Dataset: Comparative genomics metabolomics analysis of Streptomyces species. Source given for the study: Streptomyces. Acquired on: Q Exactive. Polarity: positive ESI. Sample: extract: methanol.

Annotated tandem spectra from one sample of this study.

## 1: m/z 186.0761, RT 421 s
strong (>30%): 152.930 134.920 126.055 [C6H8NO2+ (C2H4O2 lost)] 114.055 [C5H8NO2+ (C3H4O2 lost)] 85.029 [C4H5O2+]
medium (5-30%): 186.076 [C8H12NO4+ precursor] 168.066 [C8H10NO3+ (H2O lost)] 167.954 144.066 [C6H10NO3+ (C2H2O lost)] 125.961 108.959 90.948 84.045 [C4H6NO+] 79.022
Ion formula C8H12NO4+; adduct and structure open. Confidence 1.00.

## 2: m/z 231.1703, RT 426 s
strong (>30%): 72.081 [C4H10N+]
medium (5-30%): 188.966 170.955 132.102 [C6H14NO2+ (C5H9NO lost)] 86.097 [C5H12N+] 74.932
weak (<5%): 231.171 [C11H23N2O3+ precursor]
C11H23N2O3+; most likely C11H22N2O3 as [M+H]+. No structure assigned. Confidence 0.96.
Possible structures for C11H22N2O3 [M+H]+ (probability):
- Valylleucine, CC(C)CC(NC(=O)C(N)C(C)C)C(=O)O, p=0.08
- ValylIsoleucine, CCC(C)C(NC(=O)C(N)C(C)C)C(=O)O, p=0.05
- something else, p=0.87

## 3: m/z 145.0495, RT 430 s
strong (>30%): 99.044 [C5H7O2+ (CH2O2 lost)]
medium (5-30%): 145.050 [C6H9O4+ precursor] 127.039 [C6H7O3+ (H2O lost)] 122.019 121.966 85.029 [C4H5O2+ (C2H4O2 lost)] 81.034 [C5H5O+ (CH2O2 + H2O lost)] 71.050 [C4H7O+ (C2H2O3 lost)]
Ion formula C6H9O4+; adduct and structure open. Confidence 1.00.

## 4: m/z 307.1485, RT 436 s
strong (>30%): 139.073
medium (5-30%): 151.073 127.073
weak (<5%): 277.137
Unassigned.

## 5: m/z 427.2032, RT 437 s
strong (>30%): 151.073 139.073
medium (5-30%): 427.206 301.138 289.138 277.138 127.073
Not annotated.

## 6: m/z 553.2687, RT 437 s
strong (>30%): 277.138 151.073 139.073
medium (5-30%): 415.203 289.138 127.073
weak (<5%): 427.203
Not annotated.

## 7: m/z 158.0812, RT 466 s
strong (>30%): 158.081 [C7H12NO3+ precursor] 112.076 [C6H10NO+ (CH2O2 lost)] 84.045 [C4H6NO+ (C3H6O2 lost)]
medium (5-30%): 130.086 [C6H12NO2+ (CO lost)] 98.060 [C5H8NO+ (C2H4O2 lost)]
Ion formula C7H12NO3+; adduct and structure open. Class: Carboxylic acids and derivatives. Confidence 1.00.
Possible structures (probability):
- 2-(ethylamino)pentanedioic acid, CCNC(CCC(=O)O)C(=O)O as [M+H-H2O]+, p=0.10
- 1-ethyl-5-oxopyrrolidine-2-carboxylic acid, CCN1C(=O)CCC1C(=O)O as [M+H]+, p=0.06
- something else, p=0.84

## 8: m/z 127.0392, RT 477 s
strong (>30%): 127.039 [C6H7O3+ precursor] 109.029 [C6H5O2+ (H2O lost)] 99.044 [C5H7O2+ (CO lost)] 85.051 81.034 [C5H5O+ (CH2O2 lost)]
medium (5-30%): 95.013 [C5H3O2+ (CH4O lost)] 81.070 71.050 [C4H7O+ (C2O2 lost)]
Ion formula C6H7O3+; adduct and structure open. Class: Phenols. Confidence 1.00.

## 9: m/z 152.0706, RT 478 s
strong (>30%): 139.063 [C7H9NO2+•] 126.091 122.060 [C7H8NO+ (CH2O lost)] 94.066 [C6H8N+ (C2H2O2 lost)]
medium (5-30%): 139.073 136.076 127.073 126.055 [C6H8NO2+ (C2H2 lost)] 112.040 [C5H6NO2+ (C3H4 lost)] 110.061 [C6H8NO+ (C2H2O lost)] 109.065 [C7H9O+ (HNCO lost)] 95.050 [C6H7O+ (C2H3NO lost)] 81.070 [C6H9+ (C2HNO2 lost)] 71.941
Ion formula C8H10NO2+; adduct and structure open. Confidence 0.99.

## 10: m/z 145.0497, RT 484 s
strong (>30%): 122.019 121.966 99.044 [C5H7O2+ (CH2O2 lost)] 85.029 [C4H5O2+ (C2H4O2 lost)]
medium (5-30%): 145.050 [C6H9O4+ precursor] 127.039 [C6H7O3+ (H2O lost)] 109.065 99.100 97.008 85.048 84.045 81.070 81.034 [C5H5O+ (CH2O2 + H2O lost)] 71.050 [C4H7O+ (C2H2O3 lost)]
Ion formula C6H9O4+; adduct and structure open. Confidence 1.00.

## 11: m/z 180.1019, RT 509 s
strong (>30%): 137.133 95.086 [C7H11+ (C3H3NO2 lost)] 81.071 [C6H9+ (C4H5NO2 lost)]
medium (5-30%): 164.070 159.007 140.079 139.076 [C8H11O2+ (C2H3N lost)] 136.076 [C8H10NO+ (C2H4O lost)] 126.092 [C7H12NO+ (C3H2O lost)] 123.071 123.044 [C7H7O2+ (C3H7N lost)] 112.076 [C6H10NO+ (C4H4O lost)] 98.061 [C5H8NO+ (C5H6O lost)] 70.066 [C4H8N+]
Ion formula C10H14NO2+; adduct and structure open. Confidence 0.99.

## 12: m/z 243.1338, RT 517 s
strong (>30%): 197.128 [C10H17N2O2+ (CH2O2 lost)] 132.102 [C6H14NO2+] 86.097 [C5H12N+] 84.045 [C4H6NO+]
medium (5-30%): 243.134 [C11H19N2O4+ precursor] 129.066 [C5H9N2O2+]
weak (<5%): 141.066 [C6H9N2O2+]
C11H19N2O4+; most likely C11H18N2O4 as [M+H]+. No structure assigned. Class: Carboxylic acids and derivatives. Confidence 0.83.
Possible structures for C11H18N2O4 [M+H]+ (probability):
- 3-(5-butan-2-yl-3,6-dioxopiperazin-2-yl)propanoic acid, CCC(C)C1NC(=O)C(CCC(=O)O)NC1=O, p=0.04
- PyroglutamylIsoleucine, CCC(C)C(NC(=O)C1CCC(=O)N1)C(=O)O, p=0.04
- Pyroglutamylleucine, CC(C)CC(NC(=O)C1CCC(=O)N1)C(=O)O, p=0.04
- something else, p=0.88

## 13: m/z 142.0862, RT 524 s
strong (>30%): 84.081 [C5H10N+ (C2H2O2 lost)] 84.045 [C4H6NO+ (C3H6O lost)] 72.081 [C4H10N+ (C3H2O2 lost)]
medium (5-30%): 126.091 126.055 [C6H8NO2+ (CH4 lost)] 120.965 116.972 109.102 103.055 102.092 98.097 [C6H12N+ (CO2 lost)] 98.061 [C5H8NO+ (C2H4O lost)] 85.065 [C5H9O+ (C2H3NO lost)] 84.960
Ion formula C7H12NO2+; adduct and structure open. Confidence 1.00.

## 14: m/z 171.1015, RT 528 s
strong (>30%): 153.091 [C9H13O2+ (H2O lost)] 125.096 [C8H13O+ (CH2O2 lost)] 111.081 [C7H11O+ (C2H4O2 lost)] 107.086 [C8H11+ (CH2O2 + H2O lost)] 101.060 [C5H9O2+ (C4H6O lost)] 93.070 [C7H9+ (C2H6O3 lost)] 73.065 [C4H9O+ (C5H6O2 lost)]
medium (5-30%): 171.101 [C9H15O3+ precursor] 139.003 113.060 [C6H9O2+ (C3H6O lost)] 111.044 [C6H7O2+ (C3H8O lost)] 111.008 97.065 [C6H9O+ (C3H6O2 lost)] 83.086 [C6H11+ (C3H4O3 lost)]
Ion formula C9H15O3+; adduct and structure open. Confidence 0.99.

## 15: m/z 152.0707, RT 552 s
strong (>30%): 136.039 [C7H6NO2+ (CH4 lost)]
medium (5-30%): 126.091 108.045 [C6H6NO+ (C2H4O lost)] 84.081 71.942
weak (<5%): 130.977 108.090 80.051
Ion formula C8H10NO2+; adduct and structure open. Confidence 1.00.

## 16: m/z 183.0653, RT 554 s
strong (>30%): 139.003 111.008 [C5H3O3+ (C4H8O lost)]
medium (5-30%): 157.013 129.018 [C5H5O4+ (C4H6 lost)] 121.101
weak (<5%): 157.102 143.086 129.070 125.060 [C7H9O2+ (C2H2O2 lost)] 79.055 [C6H7+]
Ion formula C9H11O4+; adduct and structure open. Confidence 0.99.

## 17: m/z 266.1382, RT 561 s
strong (>30%): 206.118 [C12H16NO2+ (C2H4O2 lost)] 146.096 [C10H12N+]
medium (5-30%): 266.139 [C14H20NO4+ precursor] 135.080 [C9H11O+] 121.065 [C8H9O+] 120.081 [C8H10N+] 119.073 [C8H9N+•]
weak (<5%): 105.070 [C8H9+]
Level 3: related to the [M+H]+ ion of a known compound, CC(Cc1ccccc1)NC(CC(=O)O)C(=O)O, with +CH2 (+14.0157 Da). Likely C14H19NO4, observed as [M+H]+. Suggests one more CH2 (methylated form or homolog).

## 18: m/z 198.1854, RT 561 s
strong (>30%): 198.185 [C12H24NO+ precursor] 156.175 [C10H22N+ (C2H2O lost)] 83.086 [C6H11+]
medium (5-30%): 97.102 [C7H13+] 72.045 [C3H6NO+]
C12H24NO+; most likely C12H23NO as [M+H]+. No structure assigned. Confidence 0.87.

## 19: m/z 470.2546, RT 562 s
strong (>30%): 438.227 [C26H32NO5+ (CH4O lost)] 420.217 [C26H30NO4+ (CH6O2 lost)] 187.112 [C13H15O+] 172.088 [C12H12O+•] 159.117 [C12H15+] 131.086 [C10H11+] 107.086 [C8H11+]
medium (5-30%): 185.060 [C12H9O2+] 169.101 [C13H13+] 144.093 [C11H12+•] 133.101 [C10H13+] 119.086 [C9H11+] 105.070 [C8H9+] 91.055 [C7H7+]
Ion formula C27H36NO6+; adduct and structure open. Confidence 0.96.

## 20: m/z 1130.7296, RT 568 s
strong (>30%): 1130.735 [C58H104N3O18+ precursor] 374.353 [C24H44N3+] 95.086 [C7H11+] 81.071 [C6H9+]
medium (5-30%): 133.101 [C10H13+] 128.118 [C6H14N3+] 109.101 [C8H13+] 107.086 [C8H11+] 105.070 [C8H9+] 100.087 [C4H10N3+] 95.050 [C6H7O+] 93.070 [C7H9+] 91.055 [C7H7+] 79.055 [C6H7+]
C58H104N3O18+; most likely C58H103N3O18 as [M+H]+. No structure assigned. Confidence 0.94.

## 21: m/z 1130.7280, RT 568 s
strong (>30%): 1130.734 [C58H104N3O18+ precursor] 374.353 [C24H44N3+] 95.086 [C7H11+]
medium (5-30%): 123.117 [C9H15+] 121.102 [C9H13+] 119.086 [C9H11+] 109.101 [C8H13+] 107.086 [C8H11+] 100.087 [C4H10N3+] 95.050 [C6H7O+] 93.070 [C7H9+] 91.055 [C7H7+] 81.070 [C6H9+] 79.055 [C6H7+]
Ion formula C58H104N3O18+; adduct and structure open. Class: Macrolides and analogues. Confidence 0.98.

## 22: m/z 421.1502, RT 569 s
strong (>30%): 247.108 [C13H15N2O3+] 219.113 [C12H15N2O2+] 188.071 [C11H10NO2+]
medium (5-30%): 421.151 [C22H21N4O5+ precursor] 191.118 [C11H15N2O+] 176.071 [C10H10NO2+] 175.050 [C9H7N2O2+] 160.076 [C10H10NO+] 150.091 [C9H12NO+] 130.065 [C9H8N+]
weak (<5%): 217.098 [C12H13N2O2+] 148.076 [C9H10NO+]
Ion formula C22H21N4O5+; adduct and structure open. Confidence 0.98.

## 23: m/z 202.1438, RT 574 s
strong (>30%): 86.097 [C5H12N+]
medium (5-30%): 146.118 [C7H16NO2+ (C3H4O lost)] 142.123 [C8H16NO+ (C2H4O2 lost)] 132.102 [C6H14NO2+ (C4H6O lost)] 72.081 [C4H10N+]
weak (<5%): 156.138 [C9H18NO+ (CH2O2 lost)]
C10H20NO3+; most likely C10H19NO3 as [M+H]+. No structure assigned. Confidence 0.99.

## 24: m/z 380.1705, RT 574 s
strong (>30%): 364.175 242.102 [C11H16NO5+] 240.123 [C12H18NO4+] 232.097 [C13H14NO3+] 163.075 [C10H11O2+] 156.029 [C6H6NO4+] 154.050 [C7H8NO3+] 138.091 [C8H12NO+] 138.019 [C6H4NO3+] 123.081 [C8H11O+] 97.065 [C6H9O+] 95.086 [C7H11+] 93.070 [C7H9+] 81.071 [C6H9+]
Ion formula C19H26NO7+; adduct and structure open. Confidence 0.99.

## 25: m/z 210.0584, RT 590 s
strong (>30%): 210.059 [C10H12NO2S+ precursor] 73.011 [C3H5S+]
medium (5-30%): 120.045 [C7H6NO+ (C3H6OS lost)] 91.022 [C3H7OS+]
weak (<5%): 192.146 178.032 [C9H8NOS+ (CH4O lost)] 152.115 121.029 [C7H5O2+ (C3H7NS lost)]
Aerugine, C10H11NO2S, [M+H]+, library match (level 2). SMILES c1ccc(O)c(C2=NC(CO)CS2)c1

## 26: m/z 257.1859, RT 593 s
strong (>30%): 257.186 [C13H25N2O3+ precursor] 212.165 [C12H22NO2+ (CH3NO lost)] 151.148 [C11H19+] 109.102 [C8H13+] 95.086 [C7H11+]
medium (5-30%): 196.170 [C12H22NO+ (CH3NO2 lost)] 194.154 [C12H20NO+ (CH5NO2 lost)] 169.159 [C11H21O+ (C2H4N2O2 lost)] 168.138 [C10H18NO+ (C3H7NO2 lost)] 97.102 [C7H13+] 83.086 [C6H11+] 81.071 [C6H9+] 71.050 [C4H7O+]
weak (<5%): 85.065 [C5H9O+]
C13H25N2O3+; most likely C13H24N2O3 as [M+H]+. No structure assigned. Class: Carboxylic acids and derivatives. Confidence 0.96.

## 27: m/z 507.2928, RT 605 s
strong (>30%): 507.293 [C26H44NaO8+ precursor] 307.151 [C15H24NaO5+]
medium (5-30%): 489.282 [C26H42NaO7+ (H2O lost)] 249.110 [C12H18NaO4+] 223.130 [C11H20NaO3+] 151.073 [C7H12NaO2+]
weak (<5%): 379.209 [C19H32NaO6+]
C26H44NaO8+; most likely C26H44O8 as [M+Na]+. No structure assigned. Confidence 0.98.

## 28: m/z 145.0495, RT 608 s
strong (>30%): 121.966 85.029 [C4H5O2+ (C2H4O2 lost)]
medium (5-30%): 145.049 [C6H9O4+ precursor] 122.019 117.070 99.044 [C5H7O2+ (CH2O2 lost)] 95.013 [C5H3O2+ (CH6O2 lost)] 71.050 [C4H7O+ (C2H2O3 lost)]
weak (<5%): 115.054
Ion formula C6H9O4+; adduct and structure open. Confidence 1.00.

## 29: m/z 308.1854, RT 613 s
strong (>30%): 177.091 [C11H13O2+] 149.096 [C10H13O+] 131.086 [C10H11+] 105.070 [C8H9+]
medium (5-30%): 262.180 [C16H24NO2+ (CH2O2 lost)] 133.101 [C10H13+] 121.101 [C9H13+] 107.086 [C8H11+] 93.070 [C7H9+] 91.055 [C7H7+] 86.097 [C5H12N+] 83.050 [C5H7O+] 79.055 [C6H7+]
weak (<5%): 308.186 [C17H26NO4+ precursor]
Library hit: C-7-methyl substituted CFA-Ile; C17H25NO4; [M+H]+; O=C(NC(C(=O)O)C(C)CC)C1=CC(C)CC2C(=O)CCC12. Isomers are not excluded.

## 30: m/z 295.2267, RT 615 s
strong (>30%): 195.138 [C12H19O2+] 145.086 [C7H13O3+] 133.065 [C9H9O+] 109.102 [C8H13+] 107.086 [C8H11+] 105.070 [C8H9+] 95.086 [C7H11+] 81.070 [C6H9+]
medium (5-30%): 183.026 167.069 137.096 [C9H13O+] 127.075 [C7H11O2+] 123.081 [C8H11O+] 113.060 [C6H9O2+]
Ion formula C18H31O3+; adduct and structure open. Confidence 0.96.

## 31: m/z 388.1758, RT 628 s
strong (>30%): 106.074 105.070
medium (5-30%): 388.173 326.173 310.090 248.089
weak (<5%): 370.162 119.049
No annotation.

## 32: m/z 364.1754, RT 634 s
strong (>30%): 364.175 [C19H26NO6+ precursor] 282.097 [C13H16NO6+ (C6H10 lost)] 243.138 [C16H19O2+] 220.133 [C13H18NO2+] 200.092 [C9H14NO4+] 156.066 [C7H10NO3+] 138.055 [C7H8NO2+] 95.086 [C7H11+]
medium (5-30%): 308.113 [C15H18NO6+ (C4H8 lost)] 204.102 [C12H14NO2+] 202.123 [C13H16NO+] 164.071 [C9H10NO2+] 112.040 [C5H6NO2+] 110.097 [C7H12N+]
Ion formula C19H26NO6+; adduct and structure open. Confidence 0.99.

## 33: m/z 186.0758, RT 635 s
strong (>30%): 186.077 [C8H12NO4+ precursor] 158.096 144.066 [C6H10NO3+ (C2H2O lost)] 138.055 [C7H8NO2+ (CH4O2 lost)] 126.055 [C6H8NO2+ (C2H4O2 lost)] 114.055 [C5H8NO2+ (C3H4O2 lost)] 85.029 [C4H5O2+]
medium (5-30%): 168.066 [C8H10NO3+ (H2O lost)] 143.073 127.040 [C6H7O3+ (C2H5NO lost)] 98.061 [C5H8NO+ (C3H4O3 lost)] 97.029 [C5H5O2+ (C3H7NO2 lost)] 96.045 [C5H6NO+ (C3H6O3 lost)] 84.045 [C4H6NO+]
Ion formula C8H12NO4+; adduct and structure open. Confidence 1.00.
